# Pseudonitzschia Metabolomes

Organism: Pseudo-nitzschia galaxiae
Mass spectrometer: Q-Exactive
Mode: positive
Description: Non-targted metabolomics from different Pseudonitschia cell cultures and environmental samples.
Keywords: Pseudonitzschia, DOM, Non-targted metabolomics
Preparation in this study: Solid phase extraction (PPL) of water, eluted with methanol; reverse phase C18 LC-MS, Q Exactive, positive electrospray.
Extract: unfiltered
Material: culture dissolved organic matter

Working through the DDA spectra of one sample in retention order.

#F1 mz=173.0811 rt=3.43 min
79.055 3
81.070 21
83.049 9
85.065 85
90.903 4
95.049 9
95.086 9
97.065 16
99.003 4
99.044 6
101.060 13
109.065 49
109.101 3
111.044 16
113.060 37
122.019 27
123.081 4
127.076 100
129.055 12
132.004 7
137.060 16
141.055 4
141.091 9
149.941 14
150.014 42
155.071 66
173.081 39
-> C8H13O4+; most likely C8H12O4 as [M+H]+. No structure assigned.
Fragment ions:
m/z 81.070 C6H9+ (loss of C2H4O4)
m/z 83.049 C5H7O+ (loss of C3H6O3)
m/z 85.065 C5H9O+ (loss of C3H4O3)
m/z 95.049 C6H7O+ (loss of C2H6O3)
m/z 95.086 C7H11+ (loss of CH2O4)
m/z 97.065 C6H9O+ (loss of C2H4O3)
m/z 99.044 C5H7O2+ (loss of C3H6O2)
m/z 101.060 C5H9O2+ (loss of C3H4O2)
m/z 109.065 C7H9O+ (loss of CH2O2 + H2O)
m/z 111.044 C6H7O2+ (loss of C2H6O2)
m/z 113.060 C6H9O2+ (loss of C2H4O2)
m/z 127.076 C7H11O2+ (loss of CH2O2)
m/z 129.055 C6H9O3+ (loss of C2H4O)
m/z 137.060 C8H9O2+ (loss of 2 H2O)
m/z 155.071 C8H11O3+ (loss of H2O)
m/z 173.081 C8H13O4+ precursor

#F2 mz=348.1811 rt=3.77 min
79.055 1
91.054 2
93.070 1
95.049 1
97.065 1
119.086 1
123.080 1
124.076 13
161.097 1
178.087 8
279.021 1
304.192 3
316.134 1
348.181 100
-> Best ion formula, uncertain: C19H26NO5+.
Fragment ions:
m/z 79.055 C6H7+
m/z 91.054 C7H7+
m/z 93.070 C7H9+
m/z 95.049 C6H7O+
m/z 119.086 C9H11+
m/z 123.080 C8H11O+
m/z 124.076 C7H10NO+
m/z 161.097 C11H13O+ (loss of C8H13NO4)
m/z 178.087 C10H12NO2+ (loss of C9H14O3)
m/z 304.192 C18H26NO3+ (loss of CO2)
m/z 348.181 C19H26NO5+ precursor

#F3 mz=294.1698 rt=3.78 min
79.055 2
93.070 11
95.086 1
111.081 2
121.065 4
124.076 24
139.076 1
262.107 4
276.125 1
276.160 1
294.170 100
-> Best ion formula, uncertain: C16H24NO4+.
Fragment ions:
m/z 79.055 C6H7+
m/z 93.070 C7H9+
m/z 95.086 C7H11+ (loss of C9H13NO4)
m/z 111.081 C7H11O+ (loss of C9H13NO3)
m/z 121.065 C8H9O+ (loss of C8H15NO3)
m/z 124.076 C7H10NO+ (loss of C9H14O3)
m/z 139.076 C8H11O2+ (loss of C8H13NO2)
m/z 276.160 C16H22NO3+ (loss of H2O)
m/z 294.170 C16H24NO4+ precursor

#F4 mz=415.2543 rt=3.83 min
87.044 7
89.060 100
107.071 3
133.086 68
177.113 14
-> The ion is C18H39O10+.
Fragment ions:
m/z 87.044 C4H7O2+
m/z 89.060 C4H9O2+
m/z 133.086 C6H13O3+
m/z 177.113 C8H17O4+

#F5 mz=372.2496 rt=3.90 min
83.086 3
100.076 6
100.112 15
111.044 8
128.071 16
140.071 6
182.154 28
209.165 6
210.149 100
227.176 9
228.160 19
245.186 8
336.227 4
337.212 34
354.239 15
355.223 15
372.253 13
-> C18H34N3O5+; most likely C18H33N3O5 as [M+H]+. No structure assigned.
Fragment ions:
m/z 100.076 C5H10NO+
m/z 100.112 C6H14N+
m/z 111.044 C6H7O2+
m/z 128.071 C6H10NO2+
m/z 140.071 C7H10NO2+
m/z 182.154 C11H20NO+ (loss of C7H14N2O4)
m/z 209.165 C12H21N2O+ (loss of C6H13NO4)
m/z 210.149 C12H20NO2+ (loss of C6H14N2O3)
m/z 227.176 C12H23N2O2+ (loss of C6H11NO3)
m/z 228.160 C12H22NO3+ (loss of C6H12N2O2)
m/z 245.186 C12H25N2O3+ (loss of C6H9NO2)
m/z 337.212 C18H29N2O4+ (loss of H2O + NH3)
m/z 354.239 C18H32N3O4+ (loss of H2O)
m/z 355.223 C18H31N2O5+ (loss of NH3)
m/z 372.253 C18H34N3O5+ precursor

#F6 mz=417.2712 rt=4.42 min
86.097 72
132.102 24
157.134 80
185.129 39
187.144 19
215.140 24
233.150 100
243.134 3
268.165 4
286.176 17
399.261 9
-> C19H37N4O6+; most likely C19H36N4O6 as [M+H]+. No structure assigned.
Fragment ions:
m/z 86.097 C5H12N+
m/z 132.102 C6H14NO2+
m/z 157.134 C8H17N2O+
m/z 185.129 C9H17N2O2+
m/z 187.144 C9H19N2O2+
m/z 215.140 C10H19N2O3+
m/z 233.150 C10H21N2O4+ (loss of C9H16N2O2)
m/z 286.176 C13H24N3O4+ (loss of C6H13NO2)
m/z 399.261 C19H35N4O5+ (loss of H2O)

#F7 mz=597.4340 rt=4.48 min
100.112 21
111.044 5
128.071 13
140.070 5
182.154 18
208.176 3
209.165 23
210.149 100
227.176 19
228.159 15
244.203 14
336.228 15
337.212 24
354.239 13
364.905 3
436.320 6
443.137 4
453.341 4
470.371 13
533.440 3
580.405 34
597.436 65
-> C30H57N6O6+; most likely C30H56N6O6 as [M+H]+. No structure assigned.
Fragment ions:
m/z 100.112 C6H14N+
m/z 111.044 C6H7O2+
m/z 128.071 C6H10NO2+
m/z 140.070 C7H10NO2+
m/z 182.154 C11H20NO+
m/z 209.165 C12H21N2O+
m/z 210.149 C12H20NO2+
m/z 227.176 C12H23N2O2+
m/z 228.159 C12H22NO3+
m/z 244.203 C12H26N3O2+
m/z 336.228 C18H30N3O3+
m/z 337.212 C18H29N2O4+
m/z 354.239 C18H32N3O4+
m/z 470.371 C24H48N5O4+ (loss of C6H9NO2)
m/z 597.436 C30H57N6O6+ precursor
Ranked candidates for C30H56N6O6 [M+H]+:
NC(=O)CCCCC(=O)NCCCCCCNC(=O)CCCCC(=O)NCCCCCCNC(=O)CCCCC(N)=O (in silico): 14%
not listed: 86%

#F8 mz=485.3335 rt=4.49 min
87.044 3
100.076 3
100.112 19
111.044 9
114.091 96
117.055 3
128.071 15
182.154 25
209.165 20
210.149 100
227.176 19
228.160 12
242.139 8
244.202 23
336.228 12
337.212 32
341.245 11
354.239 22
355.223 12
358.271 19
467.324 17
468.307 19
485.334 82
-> C24H45N4O6+; most likely C24H44N4O6 as [M+H]+. No structure assigned.
Fragment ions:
m/z 100.112 C6H14N+
m/z 111.044 C6H7O2+
m/z 114.091 C6H12NO+
m/z 128.071 C6H10NO2+
m/z 182.154 C11H20NO+
m/z 209.165 C12H21N2O+
m/z 210.149 C12H20NO2+
m/z 227.176 C12H23N2O2+
m/z 228.160 C12H22NO3+
m/z 242.139 C12H20NO4+
m/z 244.202 C12H26N3O2+
m/z 336.228 C18H30N3O3+ (loss of C6H15NO3)
m/z 337.212 C18H29N2O4+ (loss of C6H16N2O2)
m/z 341.245 C21H31N3O+•
m/z 354.239 C18H32N3O4+ (loss of C6H13NO2)
m/z 355.223 C18H31N2O5+ (loss of C6H14N2O)
m/z 358.271 C18H36N3O4+ (loss of C6H9NO2)
m/z 467.324 C24H43N4O5+ (loss of H2O)
m/z 468.307 C24H42N3O6+ (loss of NH3)
m/z 485.334 C24H45N4O6+ precursor

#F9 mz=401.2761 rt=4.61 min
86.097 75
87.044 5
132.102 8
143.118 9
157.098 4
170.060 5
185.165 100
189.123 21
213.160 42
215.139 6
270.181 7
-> C19H37N4O5+; most likely C19H36N4O5 as [M+H]+. No structure assigned.
Fragment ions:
m/z 86.097 C5H12N+
m/z 87.044 C4H7O2+
m/z 132.102 C6H14NO2+
m/z 143.118 C7H15N2O+
m/z 157.098 C7H13N2O2+
m/z 170.060 C11H8NO+
m/z 185.165 C10H21N2O+
m/z 189.123 C8H17N2O3+
m/z 213.160 C11H21N2O2+ (loss of C8H16N2O3)
m/z 215.139 C10H19N2O3+ (loss of C9H18N2O2)
m/z 270.181 C13H24N3O3+ (loss of C6H13NO2)

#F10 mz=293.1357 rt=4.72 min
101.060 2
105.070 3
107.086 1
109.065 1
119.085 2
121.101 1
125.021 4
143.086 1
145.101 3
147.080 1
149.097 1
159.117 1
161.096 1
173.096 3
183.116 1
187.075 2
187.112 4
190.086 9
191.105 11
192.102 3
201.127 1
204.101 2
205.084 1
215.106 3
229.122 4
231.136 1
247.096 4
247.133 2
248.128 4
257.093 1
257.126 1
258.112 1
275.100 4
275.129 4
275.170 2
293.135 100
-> C14H22NaO5+; most likely C14H22O5 as [M+Na]+. No structure assigned.
Fragment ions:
m/z 101.060 C5H9O2+ (loss of C9H13NaO3)
m/z 105.070 C8H9+ (loss of C6H13NaO5)
m/z 107.086 C8H11+ (loss of C6H11NaO5)
m/z 109.065 C7H9O+ (loss of C7H13NaO4)
m/z 119.085 C9H11+ (loss of C5H11NaO5)
m/z 121.101 C9H13+ (loss of C5H9NaO5)
m/z 125.021 C4H6NaO3+ (loss of C10H16O2)
m/z 143.086 C11H11+ (loss of C3H11NaO5)
m/z 145.101 C11H13+ (loss of C3H9NaO5)
m/z 147.080 C10H11O+ (loss of C4H11NaO4)
m/z 149.097 C10H13O+ (loss of C4H9NaO4)
m/z 159.117 C12H15+ (loss of C2H7NaO5)
m/z 161.096 C11H13O+ (loss of C3H9NaO4)
m/z 173.096 C12H13O+ (loss of C2H9NaO4)
m/z 187.075 C12H11O2+ (loss of C2H11NaO3)
m/z 187.112 C13H15O+ (loss of CH7NaO4)
m/z 191.105 C10H16NaO2+ (loss of C4H6O3)
m/z 201.127 C14H17O+ (loss of H5NaO4)
m/z 205.084 C10H14NaO3+ (loss of C4H8O2)
m/z 215.106 C14H15O2+ (loss of H7NaO3)
m/z 231.136 C13H20NaO2+ (loss of CH2O3)
m/z 293.135 C14H22NaO5+ precursor

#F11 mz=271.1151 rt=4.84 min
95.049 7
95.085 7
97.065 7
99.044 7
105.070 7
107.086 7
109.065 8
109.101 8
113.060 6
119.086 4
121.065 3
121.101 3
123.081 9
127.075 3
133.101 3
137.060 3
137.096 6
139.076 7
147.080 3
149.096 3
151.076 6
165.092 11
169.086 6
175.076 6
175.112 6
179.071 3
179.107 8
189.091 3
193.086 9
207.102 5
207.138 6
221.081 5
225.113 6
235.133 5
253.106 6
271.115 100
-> The ion is C11H20NaO6+. Another ion of the same compound would help confirm this.
Fragment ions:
m/z 95.049 C6H7O+ (loss of C5H13NaO5)
m/z 95.085 C7H11+ (loss of C4H9NaO6)
m/z 97.065 C6H9O+ (loss of C5H11NaO5)
m/z 99.044 C5H7O2+ (loss of C6H13NaO4)
m/z 105.070 C8H9+ (loss of C3H11NaO6)
m/z 107.086 C8H11+ (loss of C3H9NaO6)
m/z 109.065 C7H9O+ (loss of C4H11NaO5)
m/z 109.101 C8H13+ (loss of C3H7NaO6)
m/z 113.060 C6H9O2+ (loss of C5H11NaO4)
m/z 119.086 C9H11+ (loss of C2H9NaO6)
m/z 121.065 C8H9O+ (loss of C3H11NaO5)
m/z 121.101 C9H13+ (loss of C2H7NaO6)
m/z 123.081 C8H11O+ (loss of C3H9NaO5)
m/z 127.075 C7H11O2+ (loss of C4H9NaO4)
m/z 133.101 C10H13+ (loss of CH7NaO6)
m/z 137.060 C8H9O2+ (loss of C3H11NaO4)
m/z 137.096 C9H13O+ (loss of C2H7NaO5)
m/z 139.076 C8H11O2+ (loss of C3H9NaO4)
m/z 147.080 C10H11O+ (loss of CH9NaO5)
m/z 149.096 C10H13O+ (loss of CH7NaO5)
m/z 151.076 C9H11O2+ (loss of C2H9NaO4)
m/z 165.092 C10H13O2+ (loss of CH7NaO4)
m/z 169.086 C9H13O3+ (loss of C2H7NaO3)
m/z 175.076 C11H11O2+ (loss of H9NaO4)
m/z 179.071 C10H11O3+ (loss of CH9NaO3)
m/z 179.107 C11H15O2+ (loss of H5NaO4)
m/z 193.086 C11H13O3+ (loss of H7NaO3)
m/z 271.115 C11H20NaO6+ precursor

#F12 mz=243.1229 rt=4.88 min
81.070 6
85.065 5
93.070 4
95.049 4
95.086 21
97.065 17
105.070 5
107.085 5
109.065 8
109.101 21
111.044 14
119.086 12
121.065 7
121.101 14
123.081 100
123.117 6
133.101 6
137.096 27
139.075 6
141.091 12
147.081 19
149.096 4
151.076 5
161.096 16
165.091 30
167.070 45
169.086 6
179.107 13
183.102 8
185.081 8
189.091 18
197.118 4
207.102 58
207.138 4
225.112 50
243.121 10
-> C12H19O5+; most likely C12H18O5 as [M+H]+. No structure assigned.
Fragment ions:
m/z 81.070 C6H9+ (loss of C6H10O5)
m/z 85.065 C5H9O+ (loss of C7H10O4)
m/z 93.070 C7H9+ (loss of C5H10O5)
m/z 95.049 C6H7O+ (loss of C6H12O4)
m/z 95.086 C7H11+ (loss of C5H8O5)
m/z 97.065 C6H9O+ (loss of C6H10O4)
m/z 105.070 C8H9+ (loss of C4H10O5)
m/z 107.085 C8H11+ (loss of C4H8O5)
m/z 109.065 C7H9O+ (loss of C5H10O4)
m/z 109.101 C8H13+ (loss of C4H6O5)
m/z 111.044 C6H7O2+ (loss of C6H12O3)
m/z 119.086 C9H11+ (loss of C3H8O5)
m/z 121.065 C8H9O+ (loss of C4H10O4)
m/z 121.101 C9H13+ (loss of C3H6O5)
m/z 123.081 C8H11O+ (loss of C4H8O4)
m/z 123.117 C9H15+ (loss of C3H4O5)
m/z 133.101 C10H13+ (loss of C2H6O5)
m/z 137.096 C9H13O+ (loss of C3H6O4)
m/z 139.075 C8H11O2+ (loss of C4H8O3)
m/z 141.091 C8H13O2+ (loss of C4H6O3)
m/z 147.081 C10H11O+ (loss of C2H8O4)
m/z 151.076 C9H11O2+ (loss of C3H8O3)
m/z 161.096 C11H13O+ (loss of CH6O4)
m/z 165.091 C10H13O2+ (loss of C2H6O3)
m/z 167.070 C9H11O3+ (loss of C3H8O2)
m/z 169.086 C9H13O3+ (loss of C3H6O2)
m/z 179.107 C11H15O2+ (loss of CH2O2 + H2O)
m/z 183.102 C10H15O3+ (loss of C2H4O2)
m/z 185.081 C9H13O4+ (loss of C3H6O)
m/z 189.091 C12H13O2+ (loss of 3 H2O)
m/z 207.102 C12H15O3+ (loss of 2 H2O)
m/z 225.112 C12H17O4+ (loss of H2O)
m/z 243.121 C12H19O5+ precursor
